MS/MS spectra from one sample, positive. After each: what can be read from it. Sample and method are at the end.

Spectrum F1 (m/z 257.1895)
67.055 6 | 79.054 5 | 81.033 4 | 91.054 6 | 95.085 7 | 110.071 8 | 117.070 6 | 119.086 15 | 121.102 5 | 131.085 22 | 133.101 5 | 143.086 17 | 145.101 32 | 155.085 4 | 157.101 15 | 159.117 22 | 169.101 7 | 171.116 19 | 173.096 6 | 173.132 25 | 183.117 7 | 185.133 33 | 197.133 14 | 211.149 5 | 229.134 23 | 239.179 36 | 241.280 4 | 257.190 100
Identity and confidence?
Ion formula C18H25O+; adduct and structure open. (p = 1.00). Elutes at 215 s.
Annotated peaks: 67.055 = C5H7+; 79.054 = C6H7+; 81.033 = C5H5O+; 91.054 = C7H7+; 95.085 = C7H11+; 117.070 = C9H9+; 119.086 = C9H11+; 121.102 = C9H13+; 131.085 = C10H11+; 133.101 = C10H13+; 143.086 = C11H11+; 145.101 = C11H13+; 155.085 = C12H11+; 157.101 = C12H13+; 159.117 = C12H15+ loss of C6H10O; 169.101 = C13H13+ loss of C5H12O; 171.116 = C13H15+ loss of C5H10O; 173.096 = C12H13O+ loss of C6H12; 173.132 = C13H17+ loss of C5H8O; 183.117 = C14H15+ loss of C4H10O; 185.133 = C14H17+ loss of C4H8O; 197.133 = C15H17+ loss of C3H8O; 211.149 = C16H19+ loss of C2H6O; 239.179 = C18H23+ loss of H2O; 257.190 = C18H25O+ (precursor)

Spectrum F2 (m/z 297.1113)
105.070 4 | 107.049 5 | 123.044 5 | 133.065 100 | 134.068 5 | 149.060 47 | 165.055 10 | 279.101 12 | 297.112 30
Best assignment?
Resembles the [M+H-H2O]+ spectrum of Enterolactone (O=C1OCC(Cc2cccc(O)c2)C1Cc1cccc(O)c1, m/z 281.1172); the precursor differs by +O. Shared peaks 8, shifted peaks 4. That gives C18H17O4+. Reads as an extra oxygen (hydroxylated or oxidized form). The scaffold is a hypothesis. Elutes at 215 s.
Annotated peaks: 105.070 = C8H9+; 107.049 = C7H7O+; 123.044 = C7H7O2+; 133.065 = C9H9O+; 149.060 = C9H9O2+; 165.055 = C9H9O3+; 279.101 = C18H15O3+ loss of H2O; 297.112 = C18H17O4+ (precursor)

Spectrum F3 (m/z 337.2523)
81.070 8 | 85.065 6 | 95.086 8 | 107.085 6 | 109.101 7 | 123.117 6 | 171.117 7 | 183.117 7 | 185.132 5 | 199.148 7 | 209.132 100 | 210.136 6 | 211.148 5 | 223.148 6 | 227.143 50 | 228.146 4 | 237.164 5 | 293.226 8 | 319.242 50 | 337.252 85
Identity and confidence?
Tentative composition C24H33O+. (p = 0.84). Elutes at 217 s.
Annotated peaks: 81.070 = C6H9+; 85.065 = C5H9O+; 95.086 = C7H11+; 107.085 = C8H11+; 109.101 = C8H13+; 123.117 = C9H15+; 171.117 = C13H15+; 183.117 = C14H15+; 185.132 = C14H17+; 199.148 = C15H19+; 209.132 = C16H17+; 211.148 = C16H19+; 223.148 = C17H19+; 227.143 = C16H19O+; 237.164 = C18H21+; 293.226 = C22H29+ loss of C2H4O; 319.242 = C24H31+ loss of H2O; 337.252 = C24H33O+ (precursor)

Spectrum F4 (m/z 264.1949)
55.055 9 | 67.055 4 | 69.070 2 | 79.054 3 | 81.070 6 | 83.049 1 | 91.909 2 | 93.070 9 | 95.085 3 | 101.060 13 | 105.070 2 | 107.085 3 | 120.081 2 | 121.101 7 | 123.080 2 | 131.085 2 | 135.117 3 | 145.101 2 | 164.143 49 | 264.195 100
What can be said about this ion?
Ion formula C16H26NO2+; adduct and structure open. (p = 0.97). Elutes at 218 s.
Annotated peaks: 55.055 = C4H7+; 67.055 = C5H7+; 69.070 = C5H9+; 79.054 = C6H7+; 81.070 = C6H9+; 93.070 = C7H9+; 95.085 = C7H11+; 101.060 = C5H9O2+; 105.070 = C8H9+; 107.085 = C8H11+; 120.081 = C8H10N+; 121.101 = C9H13+; 135.117 = C10H15+; 145.101 = C11H13+; 164.143 = C11H18N+; 264.195 = C16H26NO2+ (precursor)

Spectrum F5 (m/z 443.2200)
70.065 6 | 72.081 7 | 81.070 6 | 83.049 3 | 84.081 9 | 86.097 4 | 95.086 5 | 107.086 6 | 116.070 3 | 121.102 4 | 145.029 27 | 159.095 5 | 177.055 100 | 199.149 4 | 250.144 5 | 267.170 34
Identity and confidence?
Ion formula C24H31N2O6+; adduct and structure open. Likely class: Cinnamic acids and derivatives. (p = 0.95). Elutes at 218 s.
Annotated peaks: 70.065 = C4H8N+; 72.081 = C4H10N+; 81.070 = C6H9+; 84.081 = C5H10N+; 95.086 = C7H11+; 107.086 = C8H11+; 145.029 = C9H5O2+; 177.055 = C10H9O3+; 250.144 = C14H20NO3+; 267.170 = C14H23N2O3+

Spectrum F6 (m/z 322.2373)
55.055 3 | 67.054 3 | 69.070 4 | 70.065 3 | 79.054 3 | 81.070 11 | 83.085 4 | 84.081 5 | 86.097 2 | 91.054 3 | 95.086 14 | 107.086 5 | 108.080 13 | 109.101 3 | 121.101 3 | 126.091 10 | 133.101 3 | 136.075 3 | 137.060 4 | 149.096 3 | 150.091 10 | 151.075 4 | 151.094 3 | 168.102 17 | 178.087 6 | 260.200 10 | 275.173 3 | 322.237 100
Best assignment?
Tentative composition C19H32NO3+. (p = 0.53). Elutes at 219 s.
Annotated peaks: 55.055 = C4H7+; 67.054 = C5H7+; 69.070 = C5H9+; 70.065 = C4H8N+; 79.054 = C6H7+; 81.070 = C6H9+; 83.085 = C6H11+; 84.081 = C5H10N+; 86.097 = C5H12N+; 91.054 = C7H7+; 95.086 = C7H11+; 107.086 = C8H11+; 108.080 = C7H10N+; 109.101 = C8H13+; 121.101 = C9H13+; 126.091 = C7H12NO+; 133.101 = C10H13+; 136.075 = C8H10NO+; 137.060 = C8H9O2+; 149.096 = C10H13O+; 150.091 = C9H12NO+; 151.075 = C9H11O2+; 168.102 = C9H14NO2+; 178.087 = C10H12NO2+; 260.200 = C17H26NO+ loss of C2H6O2; 322.237 = C19H32NO3+ (precursor)

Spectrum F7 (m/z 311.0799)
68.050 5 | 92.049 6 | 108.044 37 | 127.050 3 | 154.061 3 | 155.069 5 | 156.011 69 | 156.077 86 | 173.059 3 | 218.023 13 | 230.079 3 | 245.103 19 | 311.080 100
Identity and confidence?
[M+H]+, C12H14N4O4S, COc1cc(NS(=O)(=O)c2ccc(N)cc2)nc(OC)n1, Sulfadimethoxine [level 2]. Compound class: Benzenoids > Benzene and substituted derivatives. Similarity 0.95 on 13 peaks. Elutes at 219 s.
Annotated peaks: 92.049 = C6H6N+ from *c1ccc(N)cc1; 108.044 = C6H6NO+; 127.050 = C5H7N2O2+; 154.061 = C6H8N3O2+ from *Nc1cc(OC)nc(OC)n1; 156.011 = C6H6NO2S+ from *S(=O)(=O)c1ccc(N)cc1; 156.077 = C6H10N3O2+ from *Nc1cc(OC)nc(OC)n1; 218.023 = C6H8N3O4S+ from *S(=O)(=O)Nc1cc(OC)nc(OC)n1; 245.103 = C12H13N4O2+ loss of H2O2S; 311.080 = C12H15N4O4S+ (precursor)

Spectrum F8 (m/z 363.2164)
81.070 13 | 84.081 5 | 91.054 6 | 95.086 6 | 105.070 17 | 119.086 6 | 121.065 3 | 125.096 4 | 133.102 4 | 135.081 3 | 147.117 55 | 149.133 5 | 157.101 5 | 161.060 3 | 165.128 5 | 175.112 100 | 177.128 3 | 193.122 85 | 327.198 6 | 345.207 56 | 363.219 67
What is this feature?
Not annotated. Elutes at 219 s.

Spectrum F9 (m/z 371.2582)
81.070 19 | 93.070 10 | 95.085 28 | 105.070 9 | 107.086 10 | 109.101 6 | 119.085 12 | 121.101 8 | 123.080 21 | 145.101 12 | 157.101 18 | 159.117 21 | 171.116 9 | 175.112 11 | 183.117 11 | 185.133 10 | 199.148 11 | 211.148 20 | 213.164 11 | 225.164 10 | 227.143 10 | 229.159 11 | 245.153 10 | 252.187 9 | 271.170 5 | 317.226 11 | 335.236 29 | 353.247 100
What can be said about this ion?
Ion formula C24H35O3+; adduct and structure open. Likely class: Steroids and steroid derivatives. (p = 1.00). Elutes at 219 s.
Annotated peaks: 81.070 = C6H9+; 93.070 = C7H9+; 95.085 = C7H11+; 105.070 = C8H9+; 107.086 = C8H11+; 109.101 = C8H13+; 119.085 = C9H11+; 121.101 = C9H13+; 123.080 = C8H11O+; 145.101 = C11H13+; 157.101 = C12H13+; 159.117 = C12H15+; 171.116 = C13H15+; 175.112 = C12H15O+; 183.117 = C14H15+; 185.133 = C14H17+; 199.148 = C15H19+; 211.148 = C16H19+; 213.164 = C16H21+; 225.164 = C17H21+; 227.143 = C16H19O+; 229.159 = C16H21O+; 245.153 = C16H21O2+; 271.170 = C18H23O2+; 317.226 = C24H29+ loss of 3 H2O; 335.236 = C24H31O+ loss of 2 H2O; 353.247 = C24H33O2+ loss of H2O

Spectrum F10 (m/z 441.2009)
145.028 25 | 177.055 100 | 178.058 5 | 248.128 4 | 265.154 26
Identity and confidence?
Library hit: Diferuloyl putrescine; C24H28N2O6; [M+H]+; COc1cc(C=CC(=O)NCCCCNC(=O)C=Cc2ccc(O)c(OC)c2)ccc1O. Regioisomers cannot be ruled out by MS2. Class: Benzenoids / Phenols. Elutes at 220 s.
Annotated peaks: 145.028 = C9H5O2+; 177.055 = C10H9O3+ feruloyl acylium; 248.128 = C14H18NO3+ from *CCCCNC(=O)C=Cc1ccc(O)c(OC)c1; 265.154 = C14H21N2O3+ from *NCCCCNC(=O)C=Cc1ccc(O)c(OC)c1

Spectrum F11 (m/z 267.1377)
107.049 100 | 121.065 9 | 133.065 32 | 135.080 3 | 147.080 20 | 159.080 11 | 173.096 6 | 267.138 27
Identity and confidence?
Ion formula C18H19O2+; adduct and structure open. (p = 1.00). Elutes at 222 s.
Annotated peaks: 107.049 = C7H7O+; 121.065 = C8H9O+; 133.065 = C9H9O+; 147.080 = C10H11O+; 159.080 = C11H11O+; 173.096 = C12H13O+ loss of C6H6O; 267.138 = C18H19O2+ (precursor)

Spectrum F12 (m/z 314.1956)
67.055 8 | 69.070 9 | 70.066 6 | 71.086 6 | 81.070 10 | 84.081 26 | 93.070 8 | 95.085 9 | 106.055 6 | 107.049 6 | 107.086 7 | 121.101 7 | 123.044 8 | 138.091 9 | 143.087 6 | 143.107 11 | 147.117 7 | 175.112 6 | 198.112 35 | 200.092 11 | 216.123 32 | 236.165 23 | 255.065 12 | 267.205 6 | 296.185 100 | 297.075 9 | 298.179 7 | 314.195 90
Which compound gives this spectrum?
C16H28NO5+; most likely C16H27NO5 as [M+H]+. No structure assigned. (p = 0.78). Elutes at 225 s.
Annotated peaks: 67.055 = C5H7+; 69.070 = C5H9+; 70.066 = C4H8N+; 71.086 = C5H11+; 81.070 = C6H9+; 84.081 = C5H10N+; 93.070 = C7H9+; 95.085 = C7H11+; 107.049 = C7H7O+; 107.086 = C8H11+; 121.101 = C9H13+; 123.044 = C7H7O2+; 138.091 = C8H12NO+; 143.107 = C8H15O2+; 147.117 = C11H15+; 198.112 = C10H16NO3+; 200.092 = C9H14NO4+; 216.123 = C10H18NO4+ loss of C6H10O; 236.165 = C14H22NO2+ loss of C2H6O3; 296.185 = C16H26NO4+ loss of H2O; 314.195 = C16H28NO5+ (precursor)

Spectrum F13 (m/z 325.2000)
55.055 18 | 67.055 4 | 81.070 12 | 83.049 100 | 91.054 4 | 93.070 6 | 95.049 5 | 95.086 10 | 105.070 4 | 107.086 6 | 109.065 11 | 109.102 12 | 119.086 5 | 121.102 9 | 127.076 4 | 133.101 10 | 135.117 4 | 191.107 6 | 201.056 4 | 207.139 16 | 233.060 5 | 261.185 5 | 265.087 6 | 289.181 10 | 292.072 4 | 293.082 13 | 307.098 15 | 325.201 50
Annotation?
Ion formula C18H29O5+; adduct and structure open. (p = 1.00). Elutes at 230 s.
Annotated peaks: 55.055 = C4H7+; 67.055 = C5H7+; 81.070 = C6H9+; 83.049 = C5H7O+; 91.054 = C7H7+; 93.070 = C7H9+; 95.049 = C6H7O+; 95.086 = C7H11+; 105.070 = C8H9+; 107.086 = C8H11+; 109.065 = C7H9O+; 109.102 = C8H13+; 119.086 = C9H11+; 121.102 = C9H13+; 127.076 = C7H11O2+; 133.101 = C10H13+; 135.117 = C10H15+; 191.107 = C12H15O2+; 207.139 = C13H19O2+; 261.185 = C17H25O2+ loss of CH2O2 + H2O; 289.181 = C18H25O3+ loss of 2 H2O; 325.201 = C18H29O5+ (precursor)

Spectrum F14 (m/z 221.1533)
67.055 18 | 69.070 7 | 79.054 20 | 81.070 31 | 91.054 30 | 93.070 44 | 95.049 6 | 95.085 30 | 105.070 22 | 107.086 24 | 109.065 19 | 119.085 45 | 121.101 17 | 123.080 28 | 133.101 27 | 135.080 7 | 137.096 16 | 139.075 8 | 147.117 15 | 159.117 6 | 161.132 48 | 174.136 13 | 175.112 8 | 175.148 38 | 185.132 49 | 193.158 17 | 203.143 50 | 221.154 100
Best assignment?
Ion formula C14H21O2+; adduct and structure open. (p = 1.00). Elutes at 231 s.
Annotated peaks: 67.055 = C5H7+; 69.070 = C5H9+; 79.054 = C6H7+; 81.070 = C6H9+; 91.054 = C7H7+; 93.070 = C7H9+; 95.049 = C6H7O+; 95.085 = C7H11+; 105.070 = C8H9+; 107.086 = C8H11+; 109.065 = C7H9O+; 119.085 = C9H11+; 121.101 = C9H13+; 123.080 = C8H11O+ loss of C6H10O; 133.101 = C10H13+ loss of C4H8O2; 135.080 = C9H11O+ loss of C5H10O; 137.096 = C9H13O+ loss of C5H8O; 139.075 = C8H11O2+ loss of C6H10; 147.117 = C11H15+ loss of C3H6O2; 159.117 = C12H15+ loss of C2H6O2; 161.132 = C12H17+ loss of C2H4O2; 175.112 = C12H15O+ loss of C2H6O; 175.148 = C13H19+ loss of CH2O2; 185.132 = C14H17+ loss of 2 H2O; 193.158 = C13H21O+ loss of CO; 203.143 = C14H19O+ loss of H2O; 221.154 = C14H21O2+ (precursor)

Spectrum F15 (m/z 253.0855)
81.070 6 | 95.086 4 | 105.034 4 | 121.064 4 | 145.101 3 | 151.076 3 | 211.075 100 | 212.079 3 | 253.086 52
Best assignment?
Ion formula C16H13O3+; adduct and structure open. (p = 0.99). Elutes at 234 s.
Annotated peaks: 105.034 = C7H5O+; 211.075 = C14H11O2+ loss of C2H2O; 253.086 = C16H13O3+ (precursor)

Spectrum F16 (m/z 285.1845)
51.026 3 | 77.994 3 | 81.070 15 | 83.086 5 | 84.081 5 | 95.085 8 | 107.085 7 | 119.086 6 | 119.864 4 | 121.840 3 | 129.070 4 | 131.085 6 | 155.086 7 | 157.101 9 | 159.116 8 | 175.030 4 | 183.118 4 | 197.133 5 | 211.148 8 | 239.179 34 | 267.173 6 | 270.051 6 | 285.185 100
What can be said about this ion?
The ion is best explained as C19H25O2+. Elutes at 235 s.
Annotated peaks: 81.070 = C6H9+; 83.086 = C6H11+; 95.085 = C7H11+; 107.085 = C8H11+; 119.086 = C9H11+; 129.070 = C10H9+; 131.085 = C10H11+; 155.086 = C12H11+; 157.101 = C12H13+; 159.116 = C12H15+; 183.118 = C14H15+; 197.133 = C15H17+ loss of C4H8O2; 211.148 = C16H19+ loss of C3H6O2; 239.179 = C18H23+ loss of CH2O2; 267.173 = C19H23O+ loss of H2O; 285.185 = C19H25O2+ (precursor)

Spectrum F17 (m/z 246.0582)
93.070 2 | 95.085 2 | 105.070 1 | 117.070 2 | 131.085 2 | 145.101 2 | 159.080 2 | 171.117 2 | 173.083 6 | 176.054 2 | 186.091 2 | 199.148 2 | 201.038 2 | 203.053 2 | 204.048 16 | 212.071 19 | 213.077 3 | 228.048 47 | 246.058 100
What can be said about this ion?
C13H12NO2S+; most likely C13H11NO2S as [M+H]+. No structure assigned. (p = 0.92). Elutes at 235 s.
Annotated peaks: 131.085 = C10H11+; 159.080 = C11H11O+ loss of C2HNOS; 173.083 = C11H11NO+•; 176.054 = C10H10NS+ loss of C3H2O2; 186.091 = C12H12NO+ loss of COS; 203.053 = C12H11OS+ loss of HNCO; 204.048 = C11H10NOS+ loss of C2H2O; 212.071 = C13H10NO2+ loss of H2S; 228.048 = C13H10NOS+ loss of H2O; 246.058 = C13H12NO2S+ (precursor)

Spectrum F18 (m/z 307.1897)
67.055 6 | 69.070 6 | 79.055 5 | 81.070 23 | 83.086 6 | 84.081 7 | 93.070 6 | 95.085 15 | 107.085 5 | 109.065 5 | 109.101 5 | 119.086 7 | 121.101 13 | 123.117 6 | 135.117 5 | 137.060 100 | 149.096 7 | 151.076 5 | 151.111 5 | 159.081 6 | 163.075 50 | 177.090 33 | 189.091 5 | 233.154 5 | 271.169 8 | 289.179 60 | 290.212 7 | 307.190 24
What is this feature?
Ion formula C18H27O4+; adduct and structure open. (p = 0.99). Elutes at 236 s.
Annotated peaks: 67.055 = C5H7+; 69.070 = C5H9+; 79.055 = C6H7+; 81.070 = C6H9+; 83.086 = C6H11+; 93.070 = C7H9+; 95.085 = C7H11+; 107.085 = C8H11+; 109.065 = C7H9O+; 109.101 = C8H13+; 119.086 = C9H11+; 121.101 = C9H13+; 123.117 = C9H15+; 135.117 = C10H15+; 137.060 = C8H9O2+; 149.096 = C10H13O+; 151.076 = C9H11O2+; 151.111 = C10H15O+; 159.081 = C11H11O+; 163.075 = C10H11O2+; 177.090 = C11H13O2+; 189.091 = C12H13O2+; 233.154 = C15H21O2+ loss of C3H6O2; 271.169 = C18H23O2+ loss of 2 H2O; 289.179 = C18H25O3+ loss of H2O; 307.190 = C18H27O4+ (precursor)

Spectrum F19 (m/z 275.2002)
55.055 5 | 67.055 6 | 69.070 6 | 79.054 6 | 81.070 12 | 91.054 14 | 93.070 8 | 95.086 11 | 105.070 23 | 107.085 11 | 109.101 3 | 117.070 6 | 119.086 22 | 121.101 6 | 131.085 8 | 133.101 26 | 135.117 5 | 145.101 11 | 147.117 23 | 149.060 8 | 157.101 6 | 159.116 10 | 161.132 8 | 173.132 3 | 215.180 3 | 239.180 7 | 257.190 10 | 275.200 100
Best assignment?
Ion formula C18H27O2+; adduct and structure open. Likely class: Fatty Acyls. (p = 1.00). Elutes at 238 s.
Annotated peaks: 55.055 = C4H7+; 67.055 = C5H7+; 69.070 = C5H9+; 79.054 = C6H7+; 81.070 = C6H9+; 91.054 = C7H7+; 93.070 = C7H9+; 95.086 = C7H11+; 105.070 = C8H9+; 107.085 = C8H11+; 109.101 = C8H13+; 117.070 = C9H9+; 119.086 = C9H11+; 121.101 = C9H13+; 131.085 = C10H11+; 133.101 = C10H13+; 135.117 = C10H15+; 145.101 = C11H13+; 147.117 = C11H15+; 149.060 = C9H9O2+; 157.101 = C12H13+; 159.116 = C12H15+; 161.132 = C12H17+; 173.132 = C13H17+; 215.180 = C16H23+ loss of C2H4O2; 239.180 = C18H23+ loss of 2 H2O; 257.190 = C18H25O+ loss of H2O; 275.200 = C18H27O2+ (precursor)

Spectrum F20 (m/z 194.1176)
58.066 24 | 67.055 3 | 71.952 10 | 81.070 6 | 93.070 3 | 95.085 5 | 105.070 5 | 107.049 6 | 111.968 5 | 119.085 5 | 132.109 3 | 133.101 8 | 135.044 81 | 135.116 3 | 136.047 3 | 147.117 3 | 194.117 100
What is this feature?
Ion formula C11H16NO2+; adduct and structure open. (p = 1.00). Elutes at 239 s.
Ranked candidates for C11H16NO2 [M]+: 0.30 (4-carboxyphenyl)methyl-trimethylazanium, C[N+](C)(C)Cc1ccc(C(=O)O)cc1; 0.70 something else
Annotated peaks: 58.066 = C3H8N+; 81.070 = C6H9+; 95.085 = C7H11+ loss of C4H5NO2; 105.070 = C8H9+ loss of C3H7NO2; 107.049 = C7H7O+ loss of C4H9NO; 119.085 = C9H11+ loss of C2H5NO2; 133.101 = C10H13+ loss of CH3NO2; 135.044 = C8H7O2+ loss of C3H9N; 194.117 = C11H16NO2+ (precursor)

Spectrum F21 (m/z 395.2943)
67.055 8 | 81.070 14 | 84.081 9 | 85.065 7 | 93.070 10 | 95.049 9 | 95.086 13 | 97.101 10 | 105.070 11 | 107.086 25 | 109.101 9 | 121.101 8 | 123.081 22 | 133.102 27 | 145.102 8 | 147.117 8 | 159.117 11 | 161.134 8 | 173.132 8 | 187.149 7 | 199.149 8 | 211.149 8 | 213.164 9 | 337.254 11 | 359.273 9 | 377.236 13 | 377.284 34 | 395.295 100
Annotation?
Formula only (level 4): ion C27H39O2+; adduct uncertain. Elutes at 239 s.
Annotated peaks: 67.055 = C5H7+; 81.070 = C6H9+; 85.065 = C5H9O+; 93.070 = C7H9+; 95.049 = C6H7O+; 95.086 = C7H11+; 97.101 = C7H13+; 105.070 = C8H9+; 107.086 = C8H11+; 109.101 = C8H13+; 121.101 = C9H13+; 123.081 = C8H11O+; 133.102 = C10H13+; 145.102 = C11H13+; 147.117 = C11H15+; 159.117 = C12H15+; 173.132 = C13H17+; 187.149 = C14H19+; 199.149 = C15H19+; 211.149 = C16H19+; 213.164 = C16H21+; 337.254 = C24H33O+ loss of C3H6O; 359.273 = C27H35+ loss of 2 H2O; 377.284 = C27H37O+ loss of H2O; 395.295 = C27H39O2+ (precursor)

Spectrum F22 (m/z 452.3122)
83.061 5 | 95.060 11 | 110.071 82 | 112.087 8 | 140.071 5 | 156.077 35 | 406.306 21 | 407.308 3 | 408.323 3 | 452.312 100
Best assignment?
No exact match. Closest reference: FA 18:2 amide of histidine ([M+H]+ 418.3064), shifted by +34.0055 (+H2O2). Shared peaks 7, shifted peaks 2. That gives C24H41N3O5 ([M+H]+). Most simply two hydroxyls across a double bond, position undetermined. Treat the relationship as a lead only. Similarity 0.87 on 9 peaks. Elutes at 240 s.
Annotated peaks: 83.061 = C4H7N2+; 95.060 = C5H7N2+; 110.071 = C5H8N3+; 112.087 = C5H10N3+; 156.077 = C6H10N3O2+; 406.306 = C23H40N3O3+ loss of CH2O2; 452.312 = C24H42N3O5+ (precursor)

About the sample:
Organism or sample type: Mus musculus
Acquired on: Q Exactive
Study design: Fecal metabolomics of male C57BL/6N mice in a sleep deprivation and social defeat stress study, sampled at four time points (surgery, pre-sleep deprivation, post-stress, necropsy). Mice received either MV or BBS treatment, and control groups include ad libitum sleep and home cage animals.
Material: stool
Extract: methanol-water (1:1)
Latitude and longitude as deposited: 42.06 N, 87.67 W
Strain: C57BL/6N
Treatment: BBS (control)
Time: post stress
Sleep: ad libitum
Method: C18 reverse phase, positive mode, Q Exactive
Data set: ONR Primary - Stool
